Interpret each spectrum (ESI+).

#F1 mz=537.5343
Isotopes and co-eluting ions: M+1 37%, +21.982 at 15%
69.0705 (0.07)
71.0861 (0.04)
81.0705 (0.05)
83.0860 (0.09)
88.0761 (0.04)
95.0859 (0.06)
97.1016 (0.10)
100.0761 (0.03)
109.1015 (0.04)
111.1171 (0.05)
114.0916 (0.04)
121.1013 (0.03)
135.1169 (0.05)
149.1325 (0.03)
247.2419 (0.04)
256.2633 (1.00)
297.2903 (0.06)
Ion formula C34H69N2O2+; adduct and structure open. Confidence 0.90. tR 1.8 min. CE 35.
Annotated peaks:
- m/z 297.2903 C18H37N2O+
- m/z 256.2633 C16H34NO+
- m/z 135.1169 C10H15+
- m/z 111.1171 C8H15+
- m/z 109.1015 C8H13+
- m/z 97.1016 C7H13+
- m/z 95.0859 C7H11+
- m/z 83.0860 C6H11+
- m/z 81.0705 C6H9+
- m/z 69.0705 C5H9+

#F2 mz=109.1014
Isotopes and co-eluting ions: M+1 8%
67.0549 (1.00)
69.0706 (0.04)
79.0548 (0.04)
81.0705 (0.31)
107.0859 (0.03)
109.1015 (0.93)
Ion formula C8H13+; adduct and structure open. Confidence 1.00. tR 1.9 min. CE 35.
Annotated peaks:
- m/z 109.1015 precursor
- m/z 81.0705 C6H9+ loss of C2H4
- m/z 79.0548 C6H7+ loss of C2H6
- m/z 67.0549 C5H7+ loss of C3H6

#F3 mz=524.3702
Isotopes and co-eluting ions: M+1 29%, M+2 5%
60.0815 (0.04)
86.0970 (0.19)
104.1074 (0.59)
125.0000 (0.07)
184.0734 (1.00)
Level 3: LPC 18:0 | C26H54NO7P | [M+H]+. Branching and the place of the chain on the backbone are not determined. tR 1.9 min. CE 35.
Annotated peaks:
- m/z 184.0734 C5H15NO4P+
- m/z 125.0000 C2H6O4P+
- m/z 104.1074 C5H14NO+
- m/z 86.0970 C5H12N+
- m/z 60.0815 C3H10N+

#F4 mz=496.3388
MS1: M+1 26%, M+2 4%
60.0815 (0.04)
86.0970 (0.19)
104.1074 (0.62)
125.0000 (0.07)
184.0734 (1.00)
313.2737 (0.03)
[M+H]+ of LPC 16:0, C24H50NO7P (rule-based lipid annotation). tR 1.9 min. CE 35.
Annotated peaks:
- m/z 184.0734 C5H15NO4P+
- m/z 125.0000 C2H6O4P+
- m/z 104.1074 C5H14NO+
- m/z 86.0970 C5H12N+
- m/z 60.0815 C3H10N+

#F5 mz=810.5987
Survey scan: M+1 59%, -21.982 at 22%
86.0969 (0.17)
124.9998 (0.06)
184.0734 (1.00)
PC 38:4, C46H84NO8P, [M+H]+; phosphatidylcholine by its class-specific fragments. tR 2.1 min. CE 35.
Annotated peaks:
- m/z 184.0734 C5H15NO4P+
- m/z 124.9998 C2H6O4P+
- m/z 86.0969 C5H12N+

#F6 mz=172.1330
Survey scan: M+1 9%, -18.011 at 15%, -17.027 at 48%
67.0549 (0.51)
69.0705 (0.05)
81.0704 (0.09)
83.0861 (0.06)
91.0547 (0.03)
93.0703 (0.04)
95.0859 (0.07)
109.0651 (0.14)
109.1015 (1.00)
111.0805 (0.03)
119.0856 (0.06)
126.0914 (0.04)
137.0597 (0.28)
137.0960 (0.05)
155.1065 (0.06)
Ion formula C9H18NO2+; adduct and structure open. Confidence 1.00. tR 2.1 min. CE 35.
Annotated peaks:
- m/z 155.1065 C9H15O2+ loss of NH3
- m/z 137.0960 C9H13O+ loss of H2O + NH3
- m/z 119.0856 C9H11+ loss of 2 H2O + NH3
- m/z 109.1015 C8H13+ loss of CH5NO2
- m/z 109.0651 C7H9O+ loss of C2H9NO
- m/z 95.0859 C7H11+ loss of C2H7NO2
- m/z 83.0861 C6H11+ loss of C3H7NO2
- m/z 81.0704 C6H9+ loss of C3H9NO2
- m/z 69.0705 C5H9+
- m/z 67.0549 C5H7+

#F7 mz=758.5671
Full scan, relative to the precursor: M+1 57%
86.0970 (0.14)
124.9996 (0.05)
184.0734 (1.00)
[M+H]+ of PC 34:2, C42H80NO8P (rule-based lipid annotation). tR 2.2 min. CE 35.
Annotated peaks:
- m/z 184.0734 C5H15NO4P+
- m/z 124.9996 C2H6O4P+
- m/z 86.0970 C5H12N+

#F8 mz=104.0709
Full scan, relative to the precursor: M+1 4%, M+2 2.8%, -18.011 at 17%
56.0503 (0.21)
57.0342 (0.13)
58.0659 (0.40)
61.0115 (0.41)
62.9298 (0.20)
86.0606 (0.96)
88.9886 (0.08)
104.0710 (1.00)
C4H10NO2+; most likely C4H9NO2 as [M+H]+. No structure assigned. Confidence 0.97. tR 2.2 min. CE 35.
Annotated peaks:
- m/z 104.0710 precursor
- m/z 86.0606 C4H8NO+ loss of H2O
- m/z 58.0659 C3H8N+ loss of CH2O2
- m/z 57.0342 C3H5O+ loss of CH5NO
- m/z 56.0503 C3H6N+ loss of CH4O2
Chance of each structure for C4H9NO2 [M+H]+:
- 48% 3-aminoisobutanoic acid, CC(CN)C(=O)O
- 52% other

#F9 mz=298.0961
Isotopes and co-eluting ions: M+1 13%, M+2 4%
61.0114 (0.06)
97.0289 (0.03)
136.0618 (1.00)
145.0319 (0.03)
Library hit: 5'-methylthioadenosine; C11H15N5O3S; [M+H]+; CSCC1OC(n2cnc3c(N)ncnc32)C(O)C1O. tR 2.4 min. CE 35.
Annotated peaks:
- m/z 145.0319 C6H9O2S+
- m/z 136.0618 C5H6N5+ protonated adenine
- m/z 97.0289 C5H5O2+
- m/z 61.0114 C2H5S+

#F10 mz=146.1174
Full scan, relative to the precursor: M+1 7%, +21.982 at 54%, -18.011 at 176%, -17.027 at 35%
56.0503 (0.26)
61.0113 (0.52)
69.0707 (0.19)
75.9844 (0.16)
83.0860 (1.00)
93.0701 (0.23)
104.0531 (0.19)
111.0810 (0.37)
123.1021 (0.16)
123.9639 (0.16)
Ion formula C7H16NO2+; adduct and structure open. Confidence 0.94. tR 2.4 min. CE 35.
Annotated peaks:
- m/z 111.0810 C7H11O+ loss of H2O + NH3
- m/z 93.0701 C7H9+ loss of 2 H2O + NH3
- m/z 83.0860 C6H11+ loss of CH5NO2
- m/z 69.0707 C5H9+ loss of C2H7NO2
- m/z 56.0503 C3H6N+ loss of C4H10O2

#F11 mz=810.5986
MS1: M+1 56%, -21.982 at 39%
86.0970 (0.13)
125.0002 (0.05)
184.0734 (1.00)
Level 3: PC 38:4 | C46H84NO8P | [M+H]+. Only the total of carbons and double bonds is known. tR 2.5 min. CE 35.
Annotated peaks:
- m/z 184.0734 C5H15NO4P+
- m/z 125.0002 C2H6O4P+
- m/z 86.0970 C5H12N+

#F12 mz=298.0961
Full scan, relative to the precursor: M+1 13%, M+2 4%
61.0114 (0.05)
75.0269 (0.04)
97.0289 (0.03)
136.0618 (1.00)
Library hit: 5'-methylthioadenosine; C11H15N5O3S; [M+H]+; CSCC1OC(n2cnc3c(N)ncnc32)C(O)C1O. tR 2.8 min. CE 35.
Annotated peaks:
- m/z 136.0618 C5H6N5+ protonated adenine
- m/z 97.0289 C5H5O2+
- m/z 75.0269 C3H7S+
- m/z 61.0114 C2H5S+

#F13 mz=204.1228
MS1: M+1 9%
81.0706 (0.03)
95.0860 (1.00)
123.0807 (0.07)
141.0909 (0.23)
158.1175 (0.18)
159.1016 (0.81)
Ion formula C9H18NO4+; adduct and structure open. Confidence 0.99. tR 2.8 min. CE 35.
Annotated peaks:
- m/z 159.1016 C8H15O3+ loss of CH3NO
- m/z 158.1175 C8H16NO2+ loss of CH2O2
- m/z 141.0909 C8H13O2+ loss of CH5NO2
- m/z 123.0807 C8H11O+ loss of CH7NO3
- m/z 95.0860 C7H11+

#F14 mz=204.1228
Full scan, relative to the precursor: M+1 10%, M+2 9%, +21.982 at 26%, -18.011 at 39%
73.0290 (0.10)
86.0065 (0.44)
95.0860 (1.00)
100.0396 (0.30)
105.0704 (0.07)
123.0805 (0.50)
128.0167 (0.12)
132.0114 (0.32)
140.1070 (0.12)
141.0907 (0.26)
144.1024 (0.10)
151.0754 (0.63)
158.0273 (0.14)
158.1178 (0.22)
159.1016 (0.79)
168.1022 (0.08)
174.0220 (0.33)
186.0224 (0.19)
Ion formula C9H18NO4+; adduct and structure open. Confidence 0.97. tR 3.2 min. CE 35.
Annotated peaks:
- m/z 168.1022 C9H14NO2+ loss of 2 H2O
- m/z 159.1016 C8H15O3+ loss of CH3NO
- m/z 158.1178 C8H16NO2+ loss of CH2O2
- m/z 151.0754 C9H11O2+ loss of 2 H2O + NH3
- m/z 144.1024 C7H14NO2+ loss of C2H4O2
- m/z 141.0907 C8H13O2+ loss of CH5NO2
- m/z 140.1070 C8H14NO+ loss of CH2O2 + H2O
- m/z 123.0805 C8H11O+ loss of CH7NO3
- m/z 105.0704 C8H9+ loss of CH9NO4
- m/z 100.0396 C4H6NO2+
- m/z 95.0860 C7H11+
- m/z 73.0290 C3H5O2+

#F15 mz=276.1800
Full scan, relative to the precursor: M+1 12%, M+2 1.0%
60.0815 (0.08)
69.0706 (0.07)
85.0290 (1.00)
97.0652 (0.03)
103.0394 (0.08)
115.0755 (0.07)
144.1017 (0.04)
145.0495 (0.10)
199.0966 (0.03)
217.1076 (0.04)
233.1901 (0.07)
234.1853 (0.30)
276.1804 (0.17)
acylcarnitine; CAR 6:0;O; C13H25NO5; [M+H]+. tR 3.3 min. CE 35.
Annotated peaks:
- m/z 276.1804 precursor
- m/z 217.1076 C10H17O5+ loss of C3H9N
- m/z 145.0495 C6H9O4+
- m/z 115.0755 C6H11O2+
- m/z 103.0394 C4H7O3+
- m/z 85.0290 C4H5O2+
- m/z 69.0706 C5H9+
- m/z 60.0815 C3H10N+

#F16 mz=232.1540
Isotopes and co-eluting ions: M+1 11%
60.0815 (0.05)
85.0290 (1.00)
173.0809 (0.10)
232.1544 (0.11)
Lipid CAR 4:0 (C11H22NO4, [M]+), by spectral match. tR 3.4 min. CE 35.
Annotated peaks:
- m/z 232.1544 precursor
- m/z 173.0809 C8H13O4+ loss of C3H9N
- m/z 85.0290 C4H5O2+
- m/z 60.0815 C3H10N+

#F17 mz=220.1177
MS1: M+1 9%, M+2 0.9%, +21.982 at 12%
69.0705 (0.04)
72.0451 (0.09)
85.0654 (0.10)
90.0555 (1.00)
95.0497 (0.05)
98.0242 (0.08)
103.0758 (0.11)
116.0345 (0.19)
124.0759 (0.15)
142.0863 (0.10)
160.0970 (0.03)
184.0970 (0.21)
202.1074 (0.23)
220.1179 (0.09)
Level 2: pantothenic acid | C9H17NO5 | [M+H]+ | O=C(NCCC(=O)O)C(O)C(C)(C)CO. tR 3.5 min. CE 35.
Annotated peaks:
- m/z 220.1179 precursor
- m/z 202.1074 C9H16NO4+ loss of H2O
- m/z 184.0970 C9H14NO3+ loss of 2 H2O
- m/z 160.0970 C7H14NO3+ from *CNC(=O)C(O)C(C)(C)CO
- m/z 142.0863 C7H12NO2+ loss of C2H6O3
- m/z 124.0759 C7H10NO+ loss of C2H8O4
- m/z 116.0345 C4H6NO3+ from *C(=O)NCCC(=O)O
- m/z 103.0758 C5H11O2+ from *C(O)C(C)(C)CO
- m/z 98.0242 C4H4NO2+
- m/z 95.0497 C6H7O+
- m/z 90.0555 C3H8NO2+
- m/z 85.0654 C5H9O+
- m/z 72.0451 C3H6NO+
- m/z 69.0705 C5H9+

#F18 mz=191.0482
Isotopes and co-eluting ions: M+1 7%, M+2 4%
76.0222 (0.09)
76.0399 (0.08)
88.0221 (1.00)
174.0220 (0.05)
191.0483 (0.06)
C6H11N2O3S+; most likely C6H10N2O3S as [M+H]+. No structure assigned. Likely class: Carboxylic acids and derivatives. Confidence 1.00. tR 3.5 min. CE 35.
Annotated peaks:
- m/z 191.0483 precursor
- m/z 174.0220 C6H8NO3S+ loss of NH3
- m/z 88.0221 C3H6NS+
- m/z 76.0399 C2H6NO2+
- m/z 76.0222 C2H6NS+
Chance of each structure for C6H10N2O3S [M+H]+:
- 19% 2-[[(4R)-1,3-thiazolidine-4-carbonyl]amino]acetic acid, O=C(O)CNC(=O)C1CSCN1 (in silico)
- 81% other

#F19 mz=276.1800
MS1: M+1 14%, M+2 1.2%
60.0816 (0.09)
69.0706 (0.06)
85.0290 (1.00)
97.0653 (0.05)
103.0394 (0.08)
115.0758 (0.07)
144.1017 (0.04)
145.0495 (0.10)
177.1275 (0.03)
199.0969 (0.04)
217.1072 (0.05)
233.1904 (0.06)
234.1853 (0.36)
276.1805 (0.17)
acylcarnitine; CAR 6:0;O; C13H25NO5; [M+H]+. tR 3.6 min. CE 35.
Annotated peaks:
- m/z 276.1805 precursor
- m/z 217.1072 C10H17O5+ loss of C3H9N
- m/z 145.0495 C6H9O4+
- m/z 144.1017 C7H14NO2+
- m/z 115.0758 C6H11O2+
- m/z 103.0394 C4H7O3+
- m/z 97.0653 C6H9O+
- m/z 85.0290 C4H5O2+
- m/z 69.0706 C5H9+
- m/z 60.0816 C3H10N+

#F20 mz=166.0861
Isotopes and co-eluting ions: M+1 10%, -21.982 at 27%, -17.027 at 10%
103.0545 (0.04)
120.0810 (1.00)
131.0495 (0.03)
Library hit: Phenylalanine; C9H11NO2; [M+H]+; NC(Cc1ccccc1)C(=O)O. tR 3.8 min. CE 35.
Annotated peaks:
- m/z 131.0495 C9H7O+ loss of H2O + NH3
- m/z 120.0810 C8H10N+ loss of CH2O2
- m/z 103.0545 C8H7+ loss of CH5NO2

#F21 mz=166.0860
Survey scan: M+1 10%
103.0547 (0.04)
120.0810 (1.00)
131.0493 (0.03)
Best structure, with high confidence: Phenylalanine, NC(Cc1ccccc1)C(=O)O (C9H11NO2, [M+H]+). Confidence 0.94. tR 4.2 min. CE 35.
Annotated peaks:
- m/z 120.0810 C8H10N+ phenylalanine immonium
Chance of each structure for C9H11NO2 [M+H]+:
- 94% Phenylalanine, NC(Cc1ccccc1)C(=O)O
- 6% other

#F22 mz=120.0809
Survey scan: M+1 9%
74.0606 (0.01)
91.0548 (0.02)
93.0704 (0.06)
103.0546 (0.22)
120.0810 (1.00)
Ion formula C8H10N+; adduct and structure open. Possibly formed in the source. Confidence 1.00. tR 4.2 min. CE 35.
Annotated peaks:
- m/z 120.0810 precursor
- m/z 103.0546 C8H7+ loss of NH3
- m/z 93.0704 C7H9+ loss of HCN
- m/z 91.0548 C7H7+ loss of CH3N

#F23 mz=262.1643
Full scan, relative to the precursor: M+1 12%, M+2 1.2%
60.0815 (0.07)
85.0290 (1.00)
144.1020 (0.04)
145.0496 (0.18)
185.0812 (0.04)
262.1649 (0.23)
Level 3: CAR 5:0;O | C12H23NO5 | [M+H]+. tR 4.3 min. CE 35.
Annotated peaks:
- m/z 262.1649 precursor
- m/z 185.0812 C9H13O4+ loss of C3H11NO
- m/z 145.0496 C6H9O4+
- m/z 85.0290 C4H5O2+
- m/z 60.0815 C3H10N+

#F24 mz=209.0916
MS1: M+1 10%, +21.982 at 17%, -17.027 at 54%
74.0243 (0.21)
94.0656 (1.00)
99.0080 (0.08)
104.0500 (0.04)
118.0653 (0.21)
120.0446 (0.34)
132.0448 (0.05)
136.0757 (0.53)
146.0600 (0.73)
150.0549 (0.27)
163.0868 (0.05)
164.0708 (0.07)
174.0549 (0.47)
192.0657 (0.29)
C10H12N2O3, seen as [M+H]+. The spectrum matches Kynurenine, Nc1ccccc1C(=O)CC(N)C(=O)O (MSI level 2). tR 4.5 min. CE 35.
Annotated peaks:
- m/z 192.0657 C10H10NO3+ loss of NH3
- m/z 174.0549 C10H8NO2+ loss of H2O + NH3
- m/z 164.0708 C9H10NO2+ loss of CH3NO
- m/z 163.0868 C9H11N2O+ loss of CH2O2
- m/z 150.0549 C8H8NO2+ loss of C2H5NO
- m/z 146.0600 C9H8NO+ loss of CH5NO2
- m/z 136.0757 C8H10NO+ from *CC(=O)c1ccccc1N
- m/z 132.0448 C8H6NO+ loss of C2H7NO2
- m/z 120.0446 C7H6NO+ from *C(=O)c1ccccc1N
- m/z 118.0653 C8H8N+ loss of C2H5NO3
- m/z 104.0500 C7H6N+
- m/z 99.0080 C4H3O3+
- m/z 94.0656 C6H8N+ from *c1ccccc1N
- m/z 74.0243 C2H4NO2+

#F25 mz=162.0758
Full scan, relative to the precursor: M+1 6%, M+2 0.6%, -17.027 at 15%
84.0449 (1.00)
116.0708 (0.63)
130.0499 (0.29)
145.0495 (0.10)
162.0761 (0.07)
C6H11NO4, seen as [M+H]+. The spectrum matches Glutamic acid gamma methyl ester, COC(=O)CCC(N)C(=O)O (MSI level 2). tR 4.5 min. CE 35.
Annotated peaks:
- m/z 162.0761 precursor
- m/z 145.0495 C6H9O4+ loss of NH3
- m/z 130.0499 C5H8NO3+ loss of CH4O
- m/z 116.0708 C5H10NO2+ loss of CH2O2
- m/z 84.0449 C4H6NO+ loss of C2H6O3

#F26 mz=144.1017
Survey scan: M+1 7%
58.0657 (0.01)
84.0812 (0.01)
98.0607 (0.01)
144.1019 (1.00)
Ion formula C7H14NO2+; adduct and structure open. Confidence 1.00. tR 4.7 min. CE 35.
Annotated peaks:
- m/z 144.1019 precursor
- m/z 98.0607 C5H8NO+ loss of C2H6O
- m/z 84.0812 C5H10N+ loss of C2H4O2
- m/z 58.0657 C3H8N+ loss of C4H6O2

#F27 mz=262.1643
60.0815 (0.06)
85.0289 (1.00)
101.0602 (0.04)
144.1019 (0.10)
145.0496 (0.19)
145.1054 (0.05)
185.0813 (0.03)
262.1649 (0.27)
acylcarnitine; CAR 5:0;O; C12H23NO5; [M+H]+. tR 4.7 min. CE 35.
Annotated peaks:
- m/z 262.1649 precursor
- m/z 145.0496 C6H9O4+
- m/z 144.1019 C7H14NO2+
- m/z 85.0289 C4H5O2+
- m/z 60.0815 C3H10N+

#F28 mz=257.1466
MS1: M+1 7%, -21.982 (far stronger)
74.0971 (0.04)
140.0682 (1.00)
Ion formula C10H22N2NaO4+; adduct and structure open. Confidence 0.96. tR 4.8 min. CE 35.
Annotated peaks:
- m/z 140.0682 C5H11NNaO2+

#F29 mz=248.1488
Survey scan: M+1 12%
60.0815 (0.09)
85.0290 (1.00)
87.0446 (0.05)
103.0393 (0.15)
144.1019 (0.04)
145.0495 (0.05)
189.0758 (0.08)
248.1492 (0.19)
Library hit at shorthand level: CAR 4:0;O | C11H21NO5 | [M+H]+. tR 4.9 min. CE 35.
Annotated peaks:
- m/z 248.1492 precursor
- m/z 189.0758 C8H13O5+ loss of C3H9N
- m/z 144.1019 C7H14NO2+
- m/z 103.0393 C4H7O3+
- m/z 85.0290 C4H5O2+
- m/z 60.0815 C3H10N+

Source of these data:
Sample origin: Mus musculus
Acquired on: Thermo Q Exactive Orbitrap
Study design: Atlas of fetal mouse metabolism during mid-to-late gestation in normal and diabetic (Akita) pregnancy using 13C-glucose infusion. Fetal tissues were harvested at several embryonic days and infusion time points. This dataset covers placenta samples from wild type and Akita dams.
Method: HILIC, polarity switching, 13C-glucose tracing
Material: placenta
Genotype: wild type
This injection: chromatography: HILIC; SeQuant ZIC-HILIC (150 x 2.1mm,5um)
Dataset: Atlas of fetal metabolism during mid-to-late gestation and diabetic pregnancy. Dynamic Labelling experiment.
